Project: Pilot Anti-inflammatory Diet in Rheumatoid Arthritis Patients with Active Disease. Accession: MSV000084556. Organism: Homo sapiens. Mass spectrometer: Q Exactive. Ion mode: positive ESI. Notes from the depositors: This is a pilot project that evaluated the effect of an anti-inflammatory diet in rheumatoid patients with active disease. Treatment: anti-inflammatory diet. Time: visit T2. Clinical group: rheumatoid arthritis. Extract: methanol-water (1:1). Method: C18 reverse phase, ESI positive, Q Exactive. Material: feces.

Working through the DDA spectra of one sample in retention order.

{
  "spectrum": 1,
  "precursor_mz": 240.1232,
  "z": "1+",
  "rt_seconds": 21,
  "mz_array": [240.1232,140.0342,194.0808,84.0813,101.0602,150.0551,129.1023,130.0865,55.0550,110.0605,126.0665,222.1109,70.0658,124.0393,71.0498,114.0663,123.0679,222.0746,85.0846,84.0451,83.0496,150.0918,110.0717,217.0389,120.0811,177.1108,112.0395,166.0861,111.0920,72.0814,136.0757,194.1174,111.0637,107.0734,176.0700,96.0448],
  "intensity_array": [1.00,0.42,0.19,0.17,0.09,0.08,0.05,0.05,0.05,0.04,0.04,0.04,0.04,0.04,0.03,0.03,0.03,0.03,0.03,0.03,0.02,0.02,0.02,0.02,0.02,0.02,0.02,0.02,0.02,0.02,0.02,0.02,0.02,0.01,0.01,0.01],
  "ion": ["C12H18NO4+ (precursor)","C6H6NO3+ loss of C6H12O","C10H12NO3+ loss of C2H6O","C5H10N+ loss of C7H8O4","C5H9O2+ loss of C7H9NO2","C8H8NO2+ loss of C4H10O2","","C6H12NO2+ loss of C6H6O2","C4H7+ loss of C8H11NO4","C6H8NO+ loss of C6H10O3","","","C4H8N+ loss of C8H10O4","C6H6NO2+ loss of C6H12O2","C4H7O+ loss of C8H11NO3","","","","","C4H6NO+ loss of C8H12O3","C5H7O+ loss of C7H11NO3","C9H12NO+ loss of C3H6O3","","","C8H10N+ loss of C4H8O4","","C5H6NO2+ loss of C7H12O2","C9H12NO2+ loss of C3H6O2","","","","","","","",""]
}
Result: Formula C12H17NO4 ([M+H]+), rings plus double bonds: 5. No structure assigned.

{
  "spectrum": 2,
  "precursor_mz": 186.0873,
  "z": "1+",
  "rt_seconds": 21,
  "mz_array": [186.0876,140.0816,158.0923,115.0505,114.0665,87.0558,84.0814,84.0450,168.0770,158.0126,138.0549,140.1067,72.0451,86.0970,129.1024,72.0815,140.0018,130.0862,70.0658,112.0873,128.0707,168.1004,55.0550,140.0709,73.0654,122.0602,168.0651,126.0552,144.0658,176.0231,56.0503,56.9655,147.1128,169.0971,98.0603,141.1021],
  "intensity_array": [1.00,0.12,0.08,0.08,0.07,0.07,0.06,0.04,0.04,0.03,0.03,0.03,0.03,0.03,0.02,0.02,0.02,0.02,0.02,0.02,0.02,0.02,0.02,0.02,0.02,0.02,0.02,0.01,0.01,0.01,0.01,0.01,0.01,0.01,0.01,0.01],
  "ion": ["C7H12N3O3+ (precursor)","C6H10N3O+ loss of CH2O2","C6H12N3O2+ loss of CO","C4H7N2O2+ loss of C3H5NO","C4H8N3O+ loss of C3H4O2","C3H7N2O+ loss of C4H5NO2","C5H10N+ loss of C2H2N2O3","C4H6NO+ loss of C3H6N2O2","C7H10N3O2+ loss of H2O","","","","C3H6NO+ loss of C4H6N2O2","C5H12N+ loss of C2N2O3","","C4H10N+ loss of C3H2N2O3","","C6H12NO2+ loss of CN2O","C4H8N+ loss of C3H4N2O3","C5H10N3+ loss of C2H2O3","C6H10NO2+ loss of CH2N2O","","C4H7+ loss of C3H5N3O3","","C4H9O+ loss of C3H3N3O2","","","C6H8NO2+ loss of CH4N2O","C6H10NO3+ loss of CH2N2","","C3H6N+ loss of C4H6N2O3","","","","C5H8NO+ loss of C2H4N2O2",""]
}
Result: Best ion formula, uncertain: C7H12N3O3+.

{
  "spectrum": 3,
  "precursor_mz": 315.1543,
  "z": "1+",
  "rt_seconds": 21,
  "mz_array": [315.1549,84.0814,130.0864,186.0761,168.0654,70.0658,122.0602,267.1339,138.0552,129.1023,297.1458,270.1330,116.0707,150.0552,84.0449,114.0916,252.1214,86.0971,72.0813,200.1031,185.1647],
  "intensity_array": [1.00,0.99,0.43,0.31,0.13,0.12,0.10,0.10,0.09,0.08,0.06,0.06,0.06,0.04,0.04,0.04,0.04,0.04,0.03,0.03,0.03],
  "ion": ["C14H23N2O6+ (precursor)","C5H10N+","C6H12NO2+ loss of C8H11NO4","C8H12NO4+ loss of C6H11NO2","C8H10NO3+ loss of C6H13NO3","C4H8N+","C7H8NO+ loss of C7H15NO5","C13H19N2O4+ loss of CH4O2","C7H8NO2+ loss of C7H15NO4","C6H13N2O+ loss of C8H10O5","C14H21N2O5+ loss of H2O","C13H20NO5+ loss of CH3NO","C5H10NO2+ loss of C9H13NO4","C8H8NO2+ loss of C6H15NO4","C4H6NO+","","","","","",""]
}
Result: The ion is C14H23N2O6+.

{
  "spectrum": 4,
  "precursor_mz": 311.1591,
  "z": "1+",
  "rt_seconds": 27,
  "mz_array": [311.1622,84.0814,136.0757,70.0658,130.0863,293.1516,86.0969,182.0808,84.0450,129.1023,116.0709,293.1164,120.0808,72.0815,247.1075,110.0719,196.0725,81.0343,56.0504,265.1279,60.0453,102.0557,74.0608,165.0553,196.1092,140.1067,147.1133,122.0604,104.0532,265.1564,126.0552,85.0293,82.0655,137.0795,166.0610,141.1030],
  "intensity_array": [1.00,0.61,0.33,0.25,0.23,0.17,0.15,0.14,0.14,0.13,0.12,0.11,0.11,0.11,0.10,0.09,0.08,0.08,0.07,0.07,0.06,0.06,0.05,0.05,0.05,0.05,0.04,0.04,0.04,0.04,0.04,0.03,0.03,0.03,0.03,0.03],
  "ion": ["C15H23N2O5+ (precursor)","C5H10N+","C8H10NO+ loss of C7H13NO4","C4H8N+","C6H12NO2+ loss of C9H11NO3","C15H21N2O4+ loss of H2O","C5H12N+","C9H12NO3+ loss of C6H11NO2","C4H6NO+","C6H13N2O+ loss of C9H10O4","C5H10NO2+ loss of C10H13NO3","","C8H10N+ loss of C7H13NO5","C4H10N+","C13H15N2O3+ loss of C2H8O2","","C10H12O4+•","C5H5O+","C3H6N+","","C2H6NO+","C4H8NO2+","C3H8NO+","C9H9O3+ loss of C6H14N2O2","","C8H14NO+ loss of C7H9NO4","C6H15N2O2+ loss of C9H8O3","C7H8NO+ loss of C8H15NO4","","C14H21N2O3+ loss of CH2O2","C6H8NO2+ loss of C9H15NO3","C4H5O2+","C5H8N+","","","C7H13N2O+ loss of C8H10O4"]
}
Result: C15H23N2O5+ fits the precursor and fragments; [M+H]+ of C15H22N2O5. Structure not assigned.

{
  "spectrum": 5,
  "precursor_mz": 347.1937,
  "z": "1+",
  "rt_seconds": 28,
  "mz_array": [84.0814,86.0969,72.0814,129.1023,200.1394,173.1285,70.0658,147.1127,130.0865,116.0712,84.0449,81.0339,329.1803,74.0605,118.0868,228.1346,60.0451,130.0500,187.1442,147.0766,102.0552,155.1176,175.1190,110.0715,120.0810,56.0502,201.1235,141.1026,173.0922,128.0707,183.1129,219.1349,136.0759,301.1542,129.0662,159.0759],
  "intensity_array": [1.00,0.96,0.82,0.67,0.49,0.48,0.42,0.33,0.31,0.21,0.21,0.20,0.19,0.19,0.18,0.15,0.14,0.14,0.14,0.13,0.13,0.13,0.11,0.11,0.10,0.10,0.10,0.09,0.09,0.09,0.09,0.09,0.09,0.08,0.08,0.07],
  "ion": ["C5H10N+","C5H12N+","C4H10N+","C6H13N2O+","C9H18N3O2+ loss of C5H9NO4","C8H17N2O2+ loss of C6H10N2O4","C4H8N+","C6H15N2O2+","C6H12NO2+","C5H10NO2+","C4H6NO+","C5H5O+","C14H25N4O5+ loss of H2O","C3H8NO+","C5H12NO2+","C10H18N3O3+ loss of C4H9NO3","C2H6NO+","C5H8NO3+","C9H19N2O2+ loss of C5H8N2O4","C5H11N2O3+","C4H8NO2+","C8H15N2O+ loss of C6H12N2O5","C6H15N4O2+ loss of C8H12O4","C5H8N3+","C8H10N+","C3H6N+","C9H17N2O3+ loss of C5H10N2O3","C7H13N2O+","C7H13N2O3+ loss of C7H14N2O3","C6H10NO2+","C9H15N2O2+ loss of C5H12N2O4","C9H19N2O4+ loss of C5H8N2O2","C8H10NO+","","C5H9N2O2+","C6H11N2O3+ loss of C8H16N2O3"]
}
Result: C14H27N4O6+; most likely C14H26N4O6 as [M+H]+. No structure assigned.
